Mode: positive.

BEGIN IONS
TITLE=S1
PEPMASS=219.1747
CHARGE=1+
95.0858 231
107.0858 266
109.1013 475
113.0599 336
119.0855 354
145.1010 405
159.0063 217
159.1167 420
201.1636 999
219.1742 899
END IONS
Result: Ion formula C15H23O+; adduct and structure open. It comes off at 185 s.
Annotated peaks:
  95.0858 = C7H11+
  107.0858 = C8H11+
  109.1013 = C8H13+
  119.0855 = C9H11+
  145.1010 = C11H13+ loss of C4H10O
  159.1167 = C12H15+ loss of C3H8O
  201.1636 = C15H21+ loss of H2O
  219.1742 = C15H23O+ precursor

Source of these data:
Species: Ocimum tenuiflorum
Instrument: Q Exactive
This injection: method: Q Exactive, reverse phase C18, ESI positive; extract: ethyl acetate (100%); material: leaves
Study: sdiv ecometabolomics toydataset
